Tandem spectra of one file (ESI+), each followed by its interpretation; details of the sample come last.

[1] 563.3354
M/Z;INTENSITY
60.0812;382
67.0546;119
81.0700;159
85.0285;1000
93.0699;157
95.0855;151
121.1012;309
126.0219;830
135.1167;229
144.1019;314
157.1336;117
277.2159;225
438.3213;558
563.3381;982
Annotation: Fragments: 438.3213 C25H44NO5+, 126.0219 C2H8NO3S+, 85.0285 C4H5O2+, 60.0812 C3H10N+. Likely formula C27H50N2O8S ([M+H]+, ion C27H51N2O8S+). tR 4.6 min.
Chance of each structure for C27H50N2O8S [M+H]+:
- C[N+](C)(C)CC(CC(=O)[O-])OC(=O)CCCCCCCC=CCCCCCCCC(=O)NCCS(=O)(=O)O (in silico) 0.19
- not listed 0.81

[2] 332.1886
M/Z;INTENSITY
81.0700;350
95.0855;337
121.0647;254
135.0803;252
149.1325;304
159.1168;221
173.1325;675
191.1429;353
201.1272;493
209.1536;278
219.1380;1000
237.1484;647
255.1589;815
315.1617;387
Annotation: Fragments: 255.1589 C14H23O4+, 219.1380 C14H19O2+, 173.1325 C13H17+. Ion formula C16H30NO4S+; adduct and structure open. tR 4.1 min.

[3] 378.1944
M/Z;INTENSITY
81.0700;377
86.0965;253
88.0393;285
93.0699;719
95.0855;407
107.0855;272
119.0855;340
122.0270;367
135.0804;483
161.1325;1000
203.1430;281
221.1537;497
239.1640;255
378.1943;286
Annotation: Peaks explained: 161.1325 C12H17+, 93.0699 C7H9+. Likely formula C17H31NO6S ([M+H]+, ion C17H32NO6S+). Likely class: Carboxylic acids and derivatives. tR 3.0 min.

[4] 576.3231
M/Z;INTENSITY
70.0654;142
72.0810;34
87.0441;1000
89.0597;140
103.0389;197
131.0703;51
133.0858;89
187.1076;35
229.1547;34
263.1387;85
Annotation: Peaks explained: 133.0858 C6H13O3+, 131.0703 C6H11O3+, 103.0389 C4H7O3+, 89.0597 C4H9O2+, 87.0441 C4H7O2+. Likely formula C24H46O14 ([M+NH4]+, ion C24H50NO14+). Likely class: Carboxylic acids and derivatives. tR 3.3 min.
Chance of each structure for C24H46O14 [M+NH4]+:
- CC(=O)OCCOCCOCCOCCOCCOCCOCCOCCOCCOCCOCC(=O)O 0.52
- O=CCOCCOCCOCCOCCOCCOCCOCCOCCOCCOCCOCC(=O)O 0.06
- not listed 0.42

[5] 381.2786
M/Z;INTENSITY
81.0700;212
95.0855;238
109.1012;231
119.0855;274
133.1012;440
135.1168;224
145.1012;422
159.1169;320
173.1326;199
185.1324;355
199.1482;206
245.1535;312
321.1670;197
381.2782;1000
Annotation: Fragments: 245.1535 C16H21O2+, 185.1324 C14H17+, 159.1169 C12H15+, 145.1012 C11H13+, 133.1012 C10H13+, 119.0855 C9H11+. Ion formula C26H37O2+; adduct and structure open. tR 4.7 min.

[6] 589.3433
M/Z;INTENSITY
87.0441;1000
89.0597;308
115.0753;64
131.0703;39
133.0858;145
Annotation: Fragments: 89.0597 C4H9O2+, 87.0441 C4H7O2+. Ion formula C26H53O14+; adduct and structure open. tR 3.4 min.

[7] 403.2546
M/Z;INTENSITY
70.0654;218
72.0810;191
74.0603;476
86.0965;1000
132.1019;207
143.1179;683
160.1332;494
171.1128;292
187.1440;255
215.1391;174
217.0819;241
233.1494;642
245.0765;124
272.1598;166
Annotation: Fragment formulas: 233.1494 C10H21N2O4+, 143.1179 C7H15N2O+, 86.0965 C5H12N+. Likely formula C18H34N4O6 ([M+H]+, ion C18H35N4O6+). Likely class: Polypeptides. tR 2.9 min.

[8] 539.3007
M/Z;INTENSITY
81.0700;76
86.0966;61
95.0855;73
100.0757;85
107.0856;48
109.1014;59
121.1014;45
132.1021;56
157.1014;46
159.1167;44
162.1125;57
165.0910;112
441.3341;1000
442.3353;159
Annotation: Main product ions: 441.3341 C27H46NaO3+, 165.0910 C10H13O2+. Likely formula C27H48O7S ([M+Na]+, ion C27H48NaO7S+). Likely class: Steroids and steroid derivatives. tR 4.8 min.

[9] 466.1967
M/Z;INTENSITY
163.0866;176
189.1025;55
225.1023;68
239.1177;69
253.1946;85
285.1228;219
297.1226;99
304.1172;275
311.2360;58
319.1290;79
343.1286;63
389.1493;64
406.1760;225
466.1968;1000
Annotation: Fragments: 406.1760 C23H24N3O4+, 304.1172 C16H18NO5+. Likely formula C25H27N3O6 ([M+H]+, ion C25H28N3O6+). Likely class: Tetrapyrroles and derivatives. tR 4.4 min.
Chance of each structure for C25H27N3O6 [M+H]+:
- Uroerythrin, C=CC1=C(C)C(=O)N=C1C=c1[nH]c(=Cc2[nH]c(O)c(C)c2CCC(=O)O)c(CCC(=O)O)c1C 0.29
- C=CC1=C(C)C(=Cc2[nH]c(C=C3NC(=O)C(C)=C3CCC(=O)O)c(CCC(=O)O)c2C)NC1=O 0.25
- not listed 0.46

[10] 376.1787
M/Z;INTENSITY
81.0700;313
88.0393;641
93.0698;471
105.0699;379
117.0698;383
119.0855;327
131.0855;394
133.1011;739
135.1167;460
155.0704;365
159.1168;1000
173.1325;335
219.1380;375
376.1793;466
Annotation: Peaks explained: 159.1168 C12H15+, 133.1011 C10H13+. Best ion formula, uncertain: C17H30NO6S+. tR 2.8 min.

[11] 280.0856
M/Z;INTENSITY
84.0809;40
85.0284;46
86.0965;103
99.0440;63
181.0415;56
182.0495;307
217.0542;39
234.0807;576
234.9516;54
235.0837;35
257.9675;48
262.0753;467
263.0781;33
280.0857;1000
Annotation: Peaks explained: 262.0753 C11H12N5OS+, 234.0807 C10H12N5S+, 182.0495 C6H8N5S+. Likely formula C11H13N5O2S ([M+H]+, ion C11H14N5O2S+). Likely class: Imidazopyrimidines. tR 3.2 min.
Chance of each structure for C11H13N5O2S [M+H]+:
- CSc1nc(NCC=C(C)C(=O)O)c2[nH]cnc2n1 (in silico) 0.22
- not listed 0.78

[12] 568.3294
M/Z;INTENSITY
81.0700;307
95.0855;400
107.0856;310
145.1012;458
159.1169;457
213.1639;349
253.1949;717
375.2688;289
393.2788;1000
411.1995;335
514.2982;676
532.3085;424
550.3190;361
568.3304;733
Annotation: Peaks explained: 532.3085 C30H46NO5S+, 514.2982 C30H44NO4S+, 393.2788 C27H37O2+, 253.1949 C19H25+, 159.1169 C12H15+, 145.1012 C11H13+. Ion formula C30H50NO7S+; adduct and structure open. tR 4.6 min.

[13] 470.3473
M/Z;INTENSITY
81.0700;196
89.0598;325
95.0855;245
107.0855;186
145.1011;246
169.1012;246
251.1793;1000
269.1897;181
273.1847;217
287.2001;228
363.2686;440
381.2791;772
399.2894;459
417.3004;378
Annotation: Assigned ions: 417.3004 C26H41O4+, 399.2894 C26H39O3+, 381.2791 C26H37O2+, 251.1793 C19H23+, 169.1012 C13H13+, 145.1011 C11H13+. Likely formula C26H44O6 ([M+NH4]+, ion C26H48NO6+). Likely class: Steroids and steroid derivatives. tR 4.1 min.
Chance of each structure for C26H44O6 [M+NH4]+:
- CCC1C(O)C2C(CC(O)C3(C)C2CC(O)C3C(C)CCC(=O)O)C2(C)CCC(O)CC12 0.09
- CC(C=CC(C)C1CC(O)C2C1(C)CCC1C3(C)CCC(O)C(O)C3C(O)CC12O)CO 0.03
- not listed 0.88

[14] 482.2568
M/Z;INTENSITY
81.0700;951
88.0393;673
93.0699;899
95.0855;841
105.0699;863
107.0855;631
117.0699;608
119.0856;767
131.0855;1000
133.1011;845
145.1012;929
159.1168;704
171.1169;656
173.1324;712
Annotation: Fragment formulas: 131.0855 C10H11+, 81.0700 C6H9+. Best ion formula, uncertain: C25H40NO6S+. tR 4.3 min.

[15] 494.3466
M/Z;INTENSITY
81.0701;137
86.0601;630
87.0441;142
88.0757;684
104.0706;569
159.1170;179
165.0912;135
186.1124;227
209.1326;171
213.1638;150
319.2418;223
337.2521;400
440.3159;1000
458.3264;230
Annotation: Fragment formulas: 458.3264 C28H44NO4+, 440.3159 C28H42NO3+, 186.1124 C9H16NO3+, 104.0706 C4H10NO2+, 88.0757 C4H10NO+, 86.0601 C4H8NO+. Likely formula C28H47NO6 ([M+H]+, ion C28H48NO6+). Likely class: Steroids and steroid derivatives. tR 4.6 min.
Chance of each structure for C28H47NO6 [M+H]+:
- CCOC(=O)CNC(=O)CCC(C)C1CCC2C3C(O)CC4CC(O)CCC4(C)C3CC(O)C12C 0.05
- CC(CCC(=O)NCCCC(=O)O)C1CCC2C3C(O)CC4CC(O)CCC4(C)C3CC(O)C12C (in silico) 0.05
- not listed 0.90

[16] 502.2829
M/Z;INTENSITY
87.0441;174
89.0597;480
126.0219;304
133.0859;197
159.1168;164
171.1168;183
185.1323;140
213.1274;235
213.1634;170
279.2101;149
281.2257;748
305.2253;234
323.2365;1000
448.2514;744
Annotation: C25H43NO7S, [M+H]+: CC12CCC(O)CC1CC(O)C1C2CC(O)C2(C)C(C(C)CC(=O)NCCS(=O)(=O)O)CCC12 or an isomer (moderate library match). tR 3.7 min.

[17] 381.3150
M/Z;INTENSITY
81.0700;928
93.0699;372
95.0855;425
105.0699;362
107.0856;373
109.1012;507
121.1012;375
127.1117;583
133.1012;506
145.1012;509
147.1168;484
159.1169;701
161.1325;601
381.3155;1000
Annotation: Fragment formulas: 161.1325 C12H17+, 159.1169 C12H15+, 81.0700 C6H9+. Level 3: related to the [M+H-H2O]+ ion of 24-oxocholesterol (LMST01010133), CC(C)C(=O)CCC(C)C1CCC2C3CC=C4CC(O)CCC4(C)C3CCC12C, with -H2 (-2.0157 Da). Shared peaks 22, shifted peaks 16. That gives C27H41O+. Treat the relationship as a lead only. tR 4.5 min.

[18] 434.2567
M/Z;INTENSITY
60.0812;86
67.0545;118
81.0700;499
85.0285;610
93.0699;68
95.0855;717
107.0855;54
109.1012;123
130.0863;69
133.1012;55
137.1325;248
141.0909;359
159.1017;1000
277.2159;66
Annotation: Assigned ions: 159.1017 C8H15O3+, 95.0855 C7H11+, 85.0285 C4H5O2+, 81.0700 C6H9+. Best ion formula, uncertain: C21H40NO6S+. tR 4.0 min.

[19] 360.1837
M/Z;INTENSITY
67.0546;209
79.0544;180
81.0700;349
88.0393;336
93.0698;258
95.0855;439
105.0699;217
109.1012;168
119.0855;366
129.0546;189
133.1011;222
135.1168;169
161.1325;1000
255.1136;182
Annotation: Fragments: 161.1325 C12H17+, 95.0855 C7H11+. Ion formula C17H30NO5S+; adduct and structure open. tR 4.0 min.

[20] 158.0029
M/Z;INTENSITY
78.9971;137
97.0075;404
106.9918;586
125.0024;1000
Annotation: No annotation. tR 3.5 min.

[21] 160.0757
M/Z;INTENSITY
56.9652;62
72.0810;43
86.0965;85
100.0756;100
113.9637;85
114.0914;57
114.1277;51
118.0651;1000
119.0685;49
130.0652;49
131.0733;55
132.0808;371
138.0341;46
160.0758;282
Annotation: Main product ions: 132.0808 C9H10N+, 130.0652 C9H8N+, 118.0651 C8H8N+. Ion formula C10H10NO+; adduct and structure open. Likely class: Indoles and derivatives. Possibly formed in the source. tR 2.7 min.

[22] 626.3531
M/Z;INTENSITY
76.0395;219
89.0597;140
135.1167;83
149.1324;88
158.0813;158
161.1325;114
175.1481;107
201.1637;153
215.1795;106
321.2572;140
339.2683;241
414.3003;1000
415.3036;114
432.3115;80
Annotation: Assigned ions: 414.3003 C26H40NO3+, 339.2683 C24H35O+, 158.0813 C7H12NO3+, 76.0395 C2H6NO2+. Likely formula C32H51NO11 ([M+H]+, ion C32H52NO11+). Likely class: Steroids and steroid derivatives. tR 4.7 min.
Chance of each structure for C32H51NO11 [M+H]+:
- Glycochenodeoxycholic acid 3-glucuronide, CC(CCC(=O)NCC(=O)O)C1CCC2C3C(O)CC4CC(OC5OC(C(=O)O)C(O)C(O)C5O)CCC4(C)C3CCC12C 0.17
- CC(CCC(=O)NCC(=O)O)C1CCC2C3CCC4CC(OC5OC(C(=O)O)C(O)C(O)C5O)CCC4(C)C3CC(O)C12C (in silico) 0.12
- not listed 0.71

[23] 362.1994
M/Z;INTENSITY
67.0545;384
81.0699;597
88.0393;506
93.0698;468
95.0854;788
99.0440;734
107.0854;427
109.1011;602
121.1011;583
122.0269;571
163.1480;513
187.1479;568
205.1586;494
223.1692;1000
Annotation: Fragment formulas: 223.1692 C14H23O2+, 95.0854 C7H11+. Likely formula C17H31NO5S ([M+H]+, ion C17H32NO5S+). tR 3.7 min.

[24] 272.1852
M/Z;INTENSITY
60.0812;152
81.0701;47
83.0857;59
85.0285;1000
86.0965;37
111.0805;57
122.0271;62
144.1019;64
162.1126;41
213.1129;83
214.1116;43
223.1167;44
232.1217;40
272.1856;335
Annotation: Fragments: 213.1129 C11H17O4+, 144.1019 C7H14NO2+, 111.0805 C7H11O+, 85.0285 C4H5O2+, 83.0857 C6H11+, 60.0812 C3H10N+. [M+H]+ of CAR 7:1, C14H25NO4 (rule-based lipid annotation). tR 3.9 min.

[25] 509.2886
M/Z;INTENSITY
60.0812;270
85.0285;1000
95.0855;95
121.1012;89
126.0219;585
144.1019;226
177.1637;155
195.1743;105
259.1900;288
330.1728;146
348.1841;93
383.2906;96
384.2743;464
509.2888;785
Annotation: Peaks explained: 126.0219 C2H8NO3S+, 85.0285 C4H5O2+. Likely formula C23H44N2O8S ([M+H]+, ion C23H45N2O8S+). Likely class: Fatty Acyls. tR 3.8 min.
Chance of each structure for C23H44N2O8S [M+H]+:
- C[N+](C)(C)CC(CC(=O)[O-])OC(=O)CCCCCCCCCCCCC(=O)NCCS(=O)(=O)O (in silico) 0.22
- not listed 0.78

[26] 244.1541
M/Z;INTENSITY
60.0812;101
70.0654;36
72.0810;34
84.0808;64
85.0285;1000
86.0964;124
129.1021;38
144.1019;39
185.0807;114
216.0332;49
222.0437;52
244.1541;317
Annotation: acylcarnitine; CAR 5:1; C12H21NO4; [M+H]+. The chain is known only by its carbons and double bonds. tR 2.6 min.

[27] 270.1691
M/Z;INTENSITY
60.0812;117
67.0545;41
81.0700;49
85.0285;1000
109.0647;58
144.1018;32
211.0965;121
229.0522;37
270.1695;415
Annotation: Main product ions: 211.0965 C11H15O4+, 85.0285 C4H5O2+, 60.0812 C3H10N+. acylcarnitine; CAR 7:2; C14H23NO4; [M+H]+. The chain is known only by its carbons and double bonds. tR 3.3 min.

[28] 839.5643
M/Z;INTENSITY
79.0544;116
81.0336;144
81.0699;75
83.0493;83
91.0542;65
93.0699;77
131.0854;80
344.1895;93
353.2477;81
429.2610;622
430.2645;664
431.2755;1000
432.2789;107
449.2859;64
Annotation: Ion formula C48H80NaO10+; adduct and structure open. Likely class: Steroids and steroid derivatives. tR 4.8 min.

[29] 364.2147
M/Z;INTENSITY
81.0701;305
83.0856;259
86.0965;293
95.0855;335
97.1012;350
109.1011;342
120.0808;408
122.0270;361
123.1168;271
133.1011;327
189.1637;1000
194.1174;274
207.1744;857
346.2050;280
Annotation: Fragments: 207.1744 C14H23O+, 189.1637 C14H21+. Likely formula C17H33NO5S ([M+H]+, ion C17H34NO5S+). Likely class: Carboxylic acids and derivatives. tR 4.0 min.

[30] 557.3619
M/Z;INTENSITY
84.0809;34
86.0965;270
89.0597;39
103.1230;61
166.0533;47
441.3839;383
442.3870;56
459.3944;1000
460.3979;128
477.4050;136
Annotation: Peaks explained: 477.4050 C29H53N2O3+, 459.3944 C29H51N2O2+, 86.0965 C5H12N+. Likely formula C29H52N2O6S ([M+H]+, ion C29H53N2O6S+). Likely class: Steroids and steroid derivatives. tR 4.3 min.
Chance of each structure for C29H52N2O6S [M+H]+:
- CC(CCC(=O)NCCCCCN)C1CCC2C3CCC4CC(OS(=O)(=O)O)CCC4(C)C3CC(O)C12C (in silico) 0.08
- CC(CCC(=O)NCCCCCN)C1CCC2C3C(O)CC4CC(OS(=O)(=O)O)CCC4(C)C3CCC12C (in silico) 0.07
- not listed 0.85

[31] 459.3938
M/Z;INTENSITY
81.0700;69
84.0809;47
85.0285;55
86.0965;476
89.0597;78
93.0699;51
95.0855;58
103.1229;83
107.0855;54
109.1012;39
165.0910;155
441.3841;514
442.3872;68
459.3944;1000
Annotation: Main product ions: 441.3841 C29H49N2O+, 165.0910 C10H13O2+, 103.1229 C5H15N2+, 86.0965 C5H12N+. Ion formula C29H51N2O2+; adduct and structure open. Likely class: Steroids and steroid derivatives. Possibly an in-source product of scan 30. tR 4.3 min.

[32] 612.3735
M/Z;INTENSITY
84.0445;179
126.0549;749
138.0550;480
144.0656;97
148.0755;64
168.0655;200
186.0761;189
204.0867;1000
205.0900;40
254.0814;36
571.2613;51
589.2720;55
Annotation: Assigned ions: 204.0867 C8H14NO5+, 168.0655 C8H10NO3+, 138.0550 C7H8NO2+, 126.0549 C6H8NO2+. Likely formula C32H53NO10 ([M+H]+, ion C32H54NO10+). Likely class: Steroids and steroid derivatives. tR 4.5 min.
Chance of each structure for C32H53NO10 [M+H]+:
- CC(=O)NC1C(OC2CCC3(C)C(C2)C(O)C(O)C2C4CCC(C(C)CCC(=O)O)C4(C)CCC23)OC(CO)C(O)C1O 0.17
- CC(=O)NC1C(OC2CCC3(C)C(C2)CC(O)C2C3CC(O)C3(C)C(C(C)CCC(=O)O)CCC23)OC(CO)C(O)C1O 0.11
- CC(=O)NC1C(OC2C(O)C3C4CCC(C(C)CCC(=O)O)C4(C)CCC3C3(C)CCC(O)CC23)OC(CO)C(O)C1O (in silico) 0.06
- not listed 0.66

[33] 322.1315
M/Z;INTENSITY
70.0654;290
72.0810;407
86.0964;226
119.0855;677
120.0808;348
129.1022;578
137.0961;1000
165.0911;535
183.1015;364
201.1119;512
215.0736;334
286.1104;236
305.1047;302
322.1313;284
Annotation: Assigned ions: 201.1119 C10H17O4+, 183.1015 C10H15O3+, 165.0911 C10H13O2+, 137.0961 C9H13O+, 119.0855 C9H11+, 72.0810 C4H10N+. Likely formula C13H23NO6S ([M+H]+, ion C13H24NO6S+). Likely class: Carboxylic acids and derivatives. tR 2.5 min.
Chance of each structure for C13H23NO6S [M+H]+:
- NC(CSC(CCCCCCC(=O)O)CC(=O)O)C(=O)O (in silico) 0.13
- not listed 0.87

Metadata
Organism: Homo sapiens
Acquired on: Q Exactive
Study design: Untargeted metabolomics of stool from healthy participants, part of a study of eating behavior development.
Material: stool
Extract: ethanol-water (9:1)
Clinical group: healthy
Method: C18 RP-UHPLC, Q Exactive, positive mode
Study: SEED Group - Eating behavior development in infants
Tags: Metabolomics
